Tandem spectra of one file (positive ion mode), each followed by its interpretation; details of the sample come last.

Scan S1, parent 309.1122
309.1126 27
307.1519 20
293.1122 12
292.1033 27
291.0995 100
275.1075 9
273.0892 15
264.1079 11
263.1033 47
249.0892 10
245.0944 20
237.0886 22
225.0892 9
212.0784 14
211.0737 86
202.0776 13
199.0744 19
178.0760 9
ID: Ion formula C19H17O4+; adduct and structure open. (p = 1.00). Elutes at 179 s.
Annotated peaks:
  309.1126: C19H17O4+ precursor
  291.0995: C19H15O3+ (loss of H2O)
  273.0892: C19H13O2+ (loss of 2 H2O)
  263.1033: C18H15O2+ (loss of CH2O2)
  249.0892: C17H13O2+ (loss of C2H4O2)
  245.0944: C18H13O+ (loss of CH2O2 + H2O)
  237.0886: C16H13O2+ (loss of C3H4O2)
  225.0892: C15H13O2+ (loss of C4H4O2)
  211.0737: C14H11O2+ (loss of C5H6O2)
  199.0744: C13H11O2+

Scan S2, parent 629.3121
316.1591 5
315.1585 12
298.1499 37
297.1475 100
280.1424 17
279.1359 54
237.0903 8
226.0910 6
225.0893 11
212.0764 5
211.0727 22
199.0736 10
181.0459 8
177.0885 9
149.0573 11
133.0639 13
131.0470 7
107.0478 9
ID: Ion formula C38H45O8+; adduct and structure open. (p = 0.96). Elutes at 195 s.
Annotated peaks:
  315.1585: C19H23O4+
  297.1475: C19H21O3+
  279.1359: C19H19O2+
  237.0903: C16H13O2+
  225.0893: C15H13O2+
  211.0727: C14H11O2+
  199.0736: C13H11O2+
  177.0885: C11H13O2+
  149.0573: C9H9O2+
  133.0639: C9H9O+
  131.0470: C9H7O+
  107.0478: C7H7O+

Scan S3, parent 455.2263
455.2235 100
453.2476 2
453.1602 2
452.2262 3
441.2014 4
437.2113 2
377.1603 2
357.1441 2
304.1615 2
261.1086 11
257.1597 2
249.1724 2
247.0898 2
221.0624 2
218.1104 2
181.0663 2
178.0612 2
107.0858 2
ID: Tentative composition C21H36NaO9+. Elutes at 258 s.
Annotated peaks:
  455.2235: C21H36NaO9+ precursor
  437.2113: C21H34NaO8+ (loss of H2O)
  261.1086: C13H18NaO4+
  247.0898: C12H16NaO4+
  107.0858: C8H11+

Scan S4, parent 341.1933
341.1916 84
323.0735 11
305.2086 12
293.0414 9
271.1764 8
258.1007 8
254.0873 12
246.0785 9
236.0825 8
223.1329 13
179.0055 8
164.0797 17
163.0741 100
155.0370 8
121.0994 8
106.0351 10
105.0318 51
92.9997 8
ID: C16H30NaO6+; most likely C16H30O6 as [M+Na]+. No structure assigned. Likely class: Fatty Acyls. This ion alone may not settle the call. (p = 0.91). Elutes at 244 s.
Annotated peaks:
  341.1916: C16H30NaO6+ precursor
  223.1329: C13H19O3+
  163.0741: C10H11O2+

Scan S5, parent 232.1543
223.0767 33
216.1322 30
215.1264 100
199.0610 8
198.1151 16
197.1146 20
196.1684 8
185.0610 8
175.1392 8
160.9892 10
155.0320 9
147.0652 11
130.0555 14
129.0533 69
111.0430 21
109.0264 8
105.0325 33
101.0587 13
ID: Ion formula C11H22NO4+; adduct and structure open. (p = 0.97). Elutes at 237 s.
Annotated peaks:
  215.1264: C11H19O4+ (loss of NH3)
  197.1146: C11H17O3+ (loss of H2O + NH3)
  147.0652: C6H11O4+ (loss of C5H11N)
  129.0533: C6H9O3+
  111.0430: C6H7O2+
  109.0264: C6H5O2+
  105.0325: C7H5O+
  101.0587: C5H9O2+

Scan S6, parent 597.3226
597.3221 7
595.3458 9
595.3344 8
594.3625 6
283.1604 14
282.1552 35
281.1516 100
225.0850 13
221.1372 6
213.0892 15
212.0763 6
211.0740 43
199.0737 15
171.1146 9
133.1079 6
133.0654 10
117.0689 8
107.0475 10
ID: Ion formula C38H45O6+; adduct and structure open. (p = 0.96). Elutes at 270 s.
Annotated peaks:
  597.3221: C38H45O6+ precursor
  281.1516: C19H21O2+
  213.0892: C14H13O2+
  211.0740: C14H11O2+
  199.0737: C13H11O2+
  171.1146: C13H15+
  133.0654: C9H9O+
  117.0689: C9H9+
  107.0475: C7H7O+

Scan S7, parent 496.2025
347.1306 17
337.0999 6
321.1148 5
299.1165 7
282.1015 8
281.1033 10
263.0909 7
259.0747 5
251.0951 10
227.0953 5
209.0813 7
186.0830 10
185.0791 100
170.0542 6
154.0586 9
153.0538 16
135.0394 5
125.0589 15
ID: C20H34NO13+; most likely C20H30O13 as [M+NH4]+. No structure assigned. (p = 0.94). Elutes at 131 s.
Annotated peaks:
  347.1306: C15H23O9+
  321.1148: C13H21O9+
  263.0909: C14H15O5+
  259.0747: C18H11O2+
  209.0813: C11H13O4+
  185.0791: C9H13O4+
  153.0538: C8H9O3+
  125.0589: C7H9O2+

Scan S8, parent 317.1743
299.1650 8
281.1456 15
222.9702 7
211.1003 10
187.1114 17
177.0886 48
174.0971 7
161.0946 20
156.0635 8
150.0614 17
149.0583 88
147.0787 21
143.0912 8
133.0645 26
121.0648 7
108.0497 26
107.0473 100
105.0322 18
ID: Ion formula C19H25O4+; adduct and structure open. (p = 0.93). Elutes at 186 s.
Annotated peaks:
  299.1650: C19H23O3+ (loss of H2O)
  187.1114: C13H15O+
  177.0886: C11H13O2+
  161.0946: C11H13O+
  149.0583: C9H9O2+
  147.0787: C10H11O+
  133.0645: C9H9O+
  121.0648: C8H9O+
  107.0473: C7H7O+
  105.0322: C7H5O+

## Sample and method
Species: Homo sapiens
Mass spectrometer: maXis
Material: skin swab
Data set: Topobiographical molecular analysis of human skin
